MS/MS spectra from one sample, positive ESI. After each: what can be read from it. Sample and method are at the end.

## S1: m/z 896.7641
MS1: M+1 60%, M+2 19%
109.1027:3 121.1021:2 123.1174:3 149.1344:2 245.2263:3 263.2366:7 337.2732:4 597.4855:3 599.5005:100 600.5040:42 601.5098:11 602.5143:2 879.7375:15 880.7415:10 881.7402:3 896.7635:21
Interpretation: triacylglycerol; TG 54:6; C57H98O6; [M+NH4]+. Observed at 8.2 min. Energy setting: 20.
Peaks:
m/z 263.2366 C18H31O+
m/z 599.5005 C39H67O4+
m/z 879.7375 C57H99O6+ (NH3 lost)
m/z 880.7415 C56H98NO6+ (CH4 lost)
m/z 896.7635 C57H102NO6+ precursor

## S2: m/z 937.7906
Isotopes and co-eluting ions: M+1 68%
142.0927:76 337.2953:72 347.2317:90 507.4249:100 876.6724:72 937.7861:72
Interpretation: Unknown. Observed at 8.2 min. Energy setting: 20.

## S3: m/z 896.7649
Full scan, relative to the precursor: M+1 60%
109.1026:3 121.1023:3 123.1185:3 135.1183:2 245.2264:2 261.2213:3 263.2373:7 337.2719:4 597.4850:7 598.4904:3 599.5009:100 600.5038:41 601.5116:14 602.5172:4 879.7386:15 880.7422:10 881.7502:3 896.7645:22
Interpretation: [M+NH4]+ of TG 54:6, C57H98O6 (rule-based lipid annotation). Observed at 8.3 min. Energy setting: 20.
Peaks:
m/z 263.2373 C18H31O+
m/z 597.4850 C39H65O4+
m/z 599.5009 C39H67O4+
m/z 879.7386 C57H99O6+ (NH3 lost)
m/z 880.7422 C56H98NO6+ (CH4 lost)
m/z 896.7645 C57H102NO6+ precursor

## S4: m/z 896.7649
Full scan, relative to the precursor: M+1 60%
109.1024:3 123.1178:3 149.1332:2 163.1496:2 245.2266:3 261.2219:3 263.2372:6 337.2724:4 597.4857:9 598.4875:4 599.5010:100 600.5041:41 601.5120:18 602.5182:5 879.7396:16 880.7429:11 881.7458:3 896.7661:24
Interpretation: Level 3: TG 54:6 | C57H98O6 | [M+NH4]+. Observed at 8.3 min. Energy setting: 20.
Peaks:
m/z 263.2372 C18H31O+
m/z 597.4857 C39H65O4+
m/z 599.5010 C39H67O4+
m/z 879.7396 C57H99O6+ (NH3 lost)
m/z 880.7429 C56H98NO6+ (CH4 lost)
m/z 896.7661 C57H102NO6+ precursor

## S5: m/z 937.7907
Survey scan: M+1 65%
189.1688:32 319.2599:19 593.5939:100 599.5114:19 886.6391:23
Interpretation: Ion formula C59H105N2O6+; adduct and structure open. Another ion of the same compound would help confirm this. Observed at 8.3 min. Energy setting: 20.
Peaks:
m/z 319.2599 C16H35N2O4+
m/z 593.5939 C38H77N2O2+

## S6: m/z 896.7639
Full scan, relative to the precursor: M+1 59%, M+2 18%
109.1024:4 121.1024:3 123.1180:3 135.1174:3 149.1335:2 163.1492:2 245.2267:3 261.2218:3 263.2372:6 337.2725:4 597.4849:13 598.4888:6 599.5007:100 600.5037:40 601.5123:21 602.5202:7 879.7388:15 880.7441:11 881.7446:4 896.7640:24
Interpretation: triacylglycerol; TG 54:6; C57H98O6; [M+NH4]+. Observed at 8.3 min. Energy setting: 20.
Peaks:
m/z 263.2372 C18H31O+
m/z 337.2725 C21H37O3+
m/z 597.4849 C39H65O4+
m/z 599.5007 C39H67O4+
m/z 879.7388 C57H99O6+ (NH3 lost)
m/z 880.7441 C56H98NO6+ (CH4 lost)
m/z 896.7640 C57H102NO6+ precursor

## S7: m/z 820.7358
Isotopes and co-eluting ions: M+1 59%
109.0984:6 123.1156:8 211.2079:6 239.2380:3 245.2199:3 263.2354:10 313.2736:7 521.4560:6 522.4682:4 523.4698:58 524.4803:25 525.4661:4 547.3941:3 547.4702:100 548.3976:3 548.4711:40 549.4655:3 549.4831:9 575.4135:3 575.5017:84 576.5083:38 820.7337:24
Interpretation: Ion formula C51H98NO6+; adduct and structure open. Class: Glycerolipids. Observed at 8.3 min. Energy setting: 20.
Peaks:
m/z 123.1156 C9H15+
m/z 263.2354 C18H31O+
m/z 313.2736 C19H37O3+
m/z 521.4560 C33H61O4+
m/z 523.4698 C33H63O4+
m/z 547.4702 C35H63O4+
m/z 575.5017 C37H67O4+
m/z 576.5083 C37H68O4+•
m/z 820.7337 C51H98NO6+ precursor

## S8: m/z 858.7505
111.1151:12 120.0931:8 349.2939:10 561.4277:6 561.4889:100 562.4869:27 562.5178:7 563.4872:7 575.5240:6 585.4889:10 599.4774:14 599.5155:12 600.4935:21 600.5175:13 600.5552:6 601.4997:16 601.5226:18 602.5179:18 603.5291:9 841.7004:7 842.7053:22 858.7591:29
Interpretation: Ion formula C54H100NO6+; adduct and structure open. Class: Glycerolipids. Observed at 8.3 min. Energy setting: 20.
Peaks:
m/z 349.2939 C19H41O5+
m/z 561.4889 C36H65O4+
m/z 562.4869 C35H64NO4+
m/z 562.5178 C36H68NO3+
m/z 575.5240 C34H71O6+
m/z 585.4889 C38H65O4+
m/z 600.5175 C35H70NO6+
m/z 600.5552 C36H74NO5+
m/z 601.5226 C39H69O4+
m/z 602.5179 C38H68NO4+
m/z 858.7591 C54H100NO6+ precursor

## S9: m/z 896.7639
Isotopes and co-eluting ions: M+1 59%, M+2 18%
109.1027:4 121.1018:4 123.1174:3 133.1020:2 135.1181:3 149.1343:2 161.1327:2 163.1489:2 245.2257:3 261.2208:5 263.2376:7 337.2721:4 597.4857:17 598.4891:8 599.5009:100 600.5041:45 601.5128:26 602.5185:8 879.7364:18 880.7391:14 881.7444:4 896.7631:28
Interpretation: [M+NH4]+ of TG 54:6, C57H98O6 (rule-based lipid annotation). Observed at 8.3 min. Energy setting: 20.
Peaks:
m/z 261.2208 C18H29O+
m/z 263.2376 C18H31O+
m/z 337.2721 C21H37O3+
m/z 597.4857 C39H65O4+
m/z 599.5009 C39H67O4+
m/z 880.7391 C56H98NO6+ (CH4 lost)
m/z 896.7631 C57H102NO6+ precursor

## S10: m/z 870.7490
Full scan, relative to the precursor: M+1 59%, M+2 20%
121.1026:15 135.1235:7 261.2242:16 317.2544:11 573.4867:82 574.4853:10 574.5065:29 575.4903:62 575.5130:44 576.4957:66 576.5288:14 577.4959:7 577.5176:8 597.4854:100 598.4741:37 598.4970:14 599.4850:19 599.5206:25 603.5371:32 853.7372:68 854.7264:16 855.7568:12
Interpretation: Ion formula C55H100NO6+; adduct and structure open. Class: Glycerolipids. Observed at 8.3 min. Energy setting: 20.
Peaks:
m/z 573.4867 C37H65O4+
m/z 574.4853 C36H64NO4+
m/z 574.5065 C33H68NO6+
m/z 575.4903 C36H65NO4+•
m/z 576.4957 C36H66NO4+
m/z 576.5288 C41H68O+•
m/z 577.5176 C37H69O4+
m/z 597.4854 C39H65O4+
m/z 598.4970 C39H66O4+•
m/z 599.5206 C36H71O6+
m/z 603.5371 C39H71O4+
m/z 854.7264 C54H96NO6+ (CH4 lost)

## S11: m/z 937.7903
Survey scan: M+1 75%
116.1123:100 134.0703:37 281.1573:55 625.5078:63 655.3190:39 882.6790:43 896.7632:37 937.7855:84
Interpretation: Unknown. Observed at 8.3 min. Energy setting: 20.

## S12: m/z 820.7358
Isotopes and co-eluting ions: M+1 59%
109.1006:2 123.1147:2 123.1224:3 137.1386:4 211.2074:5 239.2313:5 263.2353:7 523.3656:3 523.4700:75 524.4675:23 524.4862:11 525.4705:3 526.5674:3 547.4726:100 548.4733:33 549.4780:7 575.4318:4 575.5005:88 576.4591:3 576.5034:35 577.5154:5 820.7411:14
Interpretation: Ion formula C51H98NO6+; adduct and structure open. Class: Glycerolipids. Observed at 8.3 min. Energy setting: 20.
Peaks:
m/z 263.2353 C18H31O+
m/z 523.4700 C33H63O4+
m/z 524.4675 C32H62NO4+
m/z 547.4726 C35H63O4+
m/z 575.5005 C37H67O4+
m/z 577.5154 C37H69O4+
m/z 820.7411 C51H98NO6+ precursor

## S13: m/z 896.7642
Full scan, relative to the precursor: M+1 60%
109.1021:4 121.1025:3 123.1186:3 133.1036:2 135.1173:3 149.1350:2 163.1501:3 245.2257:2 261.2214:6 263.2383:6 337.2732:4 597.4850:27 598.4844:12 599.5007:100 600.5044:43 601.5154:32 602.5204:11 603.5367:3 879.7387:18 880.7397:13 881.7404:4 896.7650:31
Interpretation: [M+NH4]+ of TG 54:6, C57H98O6 (rule-based lipid annotation). Only the total of carbons and double bonds is known. Possibly an in-source product of S11. Observed at 8.3 min. Energy setting: 20.
Peaks:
m/z 109.1021 C8H13+
m/z 261.2214 C18H29O+
m/z 263.2383 C18H31O+
m/z 597.4850 C39H65O4+
m/z 598.4844 C38H64NO4+
m/z 599.5007 C39H67O4+
m/z 601.5154 C39H69O4+
m/z 879.7387 C57H99O6+ (NH3 lost)
m/z 880.7397 C56H98NO6+ (CH4 lost)
m/z 896.7650 C57H102NO6+ precursor

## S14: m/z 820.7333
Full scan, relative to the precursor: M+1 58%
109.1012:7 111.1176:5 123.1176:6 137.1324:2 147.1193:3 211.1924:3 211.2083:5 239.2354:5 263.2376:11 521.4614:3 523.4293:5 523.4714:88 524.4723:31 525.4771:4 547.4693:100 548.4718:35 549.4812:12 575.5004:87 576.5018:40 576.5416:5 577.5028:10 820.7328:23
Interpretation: Ion formula C51H98NO6+; adduct and structure open. Observed at 8.3 min. Energy setting: 20.
Peaks:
m/z 109.1012 C8H13+
m/z 111.1176 C8H15+
m/z 123.1176 C9H15+
m/z 239.2354 C16H31O+
m/z 263.2376 C18H31O+
m/z 523.4714 C33H63O4+
m/z 547.4693 C35H63O4+
m/z 575.5004 C37H67O4+
m/z 820.7328 C51H98NO6+ precursor

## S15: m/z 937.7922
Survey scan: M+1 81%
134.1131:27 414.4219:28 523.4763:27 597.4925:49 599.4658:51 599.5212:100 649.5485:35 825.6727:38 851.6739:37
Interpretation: Ion formula C59H105N2O6+; adduct and structure open. Another ion of the same compound would help confirm this. Observed at 8.3 min. Energy setting: 20.
Peaks:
m/z 414.4219 C30H54+•
m/z 523.4763 C36H61NO+•
m/z 599.4658 C38H63O5+
m/z 599.5212 C36H71O6+
m/z 649.5485 C39H73N2O5+
m/z 825.6727 C51H89N2O6+

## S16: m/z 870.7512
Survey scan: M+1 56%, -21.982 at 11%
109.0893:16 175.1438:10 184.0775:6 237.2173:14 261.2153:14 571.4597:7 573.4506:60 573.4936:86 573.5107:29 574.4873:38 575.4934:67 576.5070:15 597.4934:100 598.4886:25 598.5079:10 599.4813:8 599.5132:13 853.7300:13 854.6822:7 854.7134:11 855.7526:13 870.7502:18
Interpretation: Ion formula C55H100NO6+; adduct and structure open. Class: Glycerolipids. Observed at 8.3 min. Energy setting: 20.
Peaks:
m/z 573.4506 C36H61O5+
m/z 573.5107 C34H69O6+
m/z 574.4873 C36H64NO4+
m/z 575.4934 C36H65NO4+•
m/z 576.5070 C37H68O4+•
m/z 598.5079 C35H68NO6+
m/z 853.7300 C55H97O6+ (NH3 lost)
m/z 870.7502 C55H100NO6+ precursor

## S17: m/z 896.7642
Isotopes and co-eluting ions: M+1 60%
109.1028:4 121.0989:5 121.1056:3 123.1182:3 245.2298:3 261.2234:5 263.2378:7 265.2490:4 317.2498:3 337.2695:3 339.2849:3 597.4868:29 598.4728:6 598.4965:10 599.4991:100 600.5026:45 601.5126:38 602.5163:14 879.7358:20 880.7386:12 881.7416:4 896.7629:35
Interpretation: Ion formula C57H102NO6+; adduct and structure open. Class: Glycerolipids. Observed at 8.3 min. Energy setting: 20.
Peaks:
m/z 263.2378 C18H31O+
m/z 597.4868 C39H65O4+
m/z 598.4965 C39H66O4+•
m/z 599.4991 C39H67O4+
m/z 880.7386 C56H98NO6+ (CH4 lost)
m/z 896.7629 C57H102NO6+ precursor

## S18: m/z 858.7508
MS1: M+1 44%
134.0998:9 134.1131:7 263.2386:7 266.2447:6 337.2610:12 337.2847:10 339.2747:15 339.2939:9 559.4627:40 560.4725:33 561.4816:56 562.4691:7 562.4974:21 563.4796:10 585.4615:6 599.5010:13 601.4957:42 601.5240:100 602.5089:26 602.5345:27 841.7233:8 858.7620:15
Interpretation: Ion formula C54H100NO6+; adduct and structure open. Class: Glycerolipids. Observed at 8.3 min. Energy setting: 20.
Peaks:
m/z 263.2386 C18H31O+
m/z 559.4627 C35H61NO4+•
m/z 562.4974 C36H66O4+•
m/z 599.5010 C39H67O4+
m/z 602.5345 C35H72NO6+
m/z 841.7233 C54H97O6+ (NH3 lost)
m/z 858.7620 C54H100NO6+ precursor

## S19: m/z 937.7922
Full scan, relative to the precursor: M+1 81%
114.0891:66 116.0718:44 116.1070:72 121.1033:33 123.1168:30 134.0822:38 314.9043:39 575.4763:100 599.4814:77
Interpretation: Ion formula C59H105N2O6+; adduct and structure open. Another ion of the same compound would help confirm this. Observed at 8.3 min. Energy setting: 20.
Peaks:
m/z 116.0718 C5H10NO2+
m/z 116.1070 C6H14NO+
m/z 123.1168 C9H15+
m/z 134.0822 C5H12NO3+
m/z 575.4763 C35H63N2O4+
m/z 599.4814 C37H63N2O4+

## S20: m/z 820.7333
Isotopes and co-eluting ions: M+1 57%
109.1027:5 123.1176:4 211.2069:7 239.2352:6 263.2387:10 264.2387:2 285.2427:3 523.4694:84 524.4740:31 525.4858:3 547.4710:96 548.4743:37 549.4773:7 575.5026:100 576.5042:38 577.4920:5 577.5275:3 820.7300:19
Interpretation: [M+NH4]+ of TG 48:2, C51H94O6 (rule-based lipid annotation). Observed at 8.3 min. Energy setting: 20.
Peaks:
m/z 123.1176 C9H15+
m/z 211.2069 C14H27O+
m/z 239.2352 C16H31O+
m/z 263.2387 C18H31O+
m/z 523.4694 C33H63O4+
m/z 547.4710 C35H63O4+
m/z 575.5026 C37H67O4+
m/z 820.7300 C51H98NO6+ precursor

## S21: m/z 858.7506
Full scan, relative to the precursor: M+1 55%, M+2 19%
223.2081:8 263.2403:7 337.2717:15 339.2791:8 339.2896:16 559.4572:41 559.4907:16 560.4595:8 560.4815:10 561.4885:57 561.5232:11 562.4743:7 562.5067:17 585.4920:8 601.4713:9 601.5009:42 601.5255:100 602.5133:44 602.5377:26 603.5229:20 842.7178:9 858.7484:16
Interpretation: Ion formula C54H100NO6+; adduct and structure open. Observed at 8.4 min. Energy setting: 20.
Peaks:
m/z 337.2717 C21H37O3+
m/z 339.2896 C21H39O3+
m/z 559.4572 C35H61NO4+•
m/z 559.4907 C33H67O6+
m/z 560.4815 C36H64O4+•
m/z 561.4885 C36H65O4+
m/z 561.5232 C37H69O3+
m/z 562.5067 C32H68NO6+
m/z 585.4920 C38H65O4+
m/z 602.5133 C38H68NO4+
m/z 602.5377 C35H72NO6+
m/z 603.5229 C38H69NO4+•
m/z 842.7178 C53H96NO6+ (CH4 lost)
m/z 858.7484 C54H100NO6+ precursor

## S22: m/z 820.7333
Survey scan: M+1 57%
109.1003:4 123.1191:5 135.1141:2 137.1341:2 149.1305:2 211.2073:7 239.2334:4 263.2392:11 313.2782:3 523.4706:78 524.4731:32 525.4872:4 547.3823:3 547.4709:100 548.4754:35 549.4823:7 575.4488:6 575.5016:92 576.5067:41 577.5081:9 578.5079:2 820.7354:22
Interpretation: Level 3: TG 48:2 | C51H94O6 | [M+NH4]+. Observed at 8.4 min. Energy setting: 20.
Peaks:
m/z 109.1003 C8H13+
m/z 211.2073 C14H27O+
m/z 523.4706 C33H63O4+
m/z 547.4709 C35H63O4+
m/z 575.5016 C37H67O4+
m/z 820.7354 C51H98NO6+ precursor

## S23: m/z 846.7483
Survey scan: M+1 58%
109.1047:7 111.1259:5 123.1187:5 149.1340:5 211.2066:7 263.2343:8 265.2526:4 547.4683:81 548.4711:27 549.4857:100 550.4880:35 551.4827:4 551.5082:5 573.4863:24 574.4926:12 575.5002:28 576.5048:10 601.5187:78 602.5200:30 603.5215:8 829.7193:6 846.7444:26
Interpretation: Ion formula C53H100NO6+; adduct and structure open. Class: Glycerolipids. Observed at 8.4 min. Energy setting: 20.
Peaks:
m/z 211.2066 C14H27O+
m/z 547.4683 C35H63O4+
m/z 549.4857 C35H65O4+
m/z 573.4863 C37H65O4+
m/z 574.4926 C37H66O4+•
m/z 575.5002 C37H67O4+
m/z 601.5187 C39H69O4+

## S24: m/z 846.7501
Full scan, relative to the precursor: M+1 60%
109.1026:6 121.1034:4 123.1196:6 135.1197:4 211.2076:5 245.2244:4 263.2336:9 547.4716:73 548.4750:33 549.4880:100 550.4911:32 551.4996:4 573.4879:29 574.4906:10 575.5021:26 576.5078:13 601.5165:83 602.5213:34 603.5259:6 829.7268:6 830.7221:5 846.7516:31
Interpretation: Level 3: TG 50:3 | C53H96O6 | [M+NH4]+. Observed at 8.4 min. Energy setting: 20.
Peaks:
m/z 547.4716 C35H63O4+
m/z 549.4880 C35H65O4+
m/z 551.4996 C35H67O4+
m/z 573.4879 C37H65O4+
m/z 575.5021 C37H67O4+
m/z 576.5078 C37H68O4+•
m/z 601.5165 C39H69O4+
m/z 829.7268 C53H97O6+ (NH3 lost)
m/z 830.7221 C52H96NO6+ (CH4 lost)
m/z 846.7516 C53H100NO6+ precursor

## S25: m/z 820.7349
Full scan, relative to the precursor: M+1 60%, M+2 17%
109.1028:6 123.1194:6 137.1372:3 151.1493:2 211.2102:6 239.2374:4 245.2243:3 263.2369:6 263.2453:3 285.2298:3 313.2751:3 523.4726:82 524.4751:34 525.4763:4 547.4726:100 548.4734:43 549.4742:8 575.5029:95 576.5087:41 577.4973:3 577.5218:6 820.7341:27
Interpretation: Level 3: TG 48:2 | C51H94O6 | [M+NH4]+. Observed at 8.4 min. Energy setting: 20.
Peaks:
m/z 239.2374 C16H31O+
m/z 263.2369 C18H31O+
m/z 523.4726 C33H63O4+
m/z 547.4726 C35H63O4+
m/z 575.5029 C37H67O4+
m/z 577.5218 C37H69O4+
m/z 820.7341 C51H98NO6+ precursor

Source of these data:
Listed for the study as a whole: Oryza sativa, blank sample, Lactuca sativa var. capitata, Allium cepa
Mass spectrometer: Waters Xevo G2 Q-Tof
This injection: biomaterial provider: NARO Genebank; cultivar: Kasalath; tissue: caryopsis
Title: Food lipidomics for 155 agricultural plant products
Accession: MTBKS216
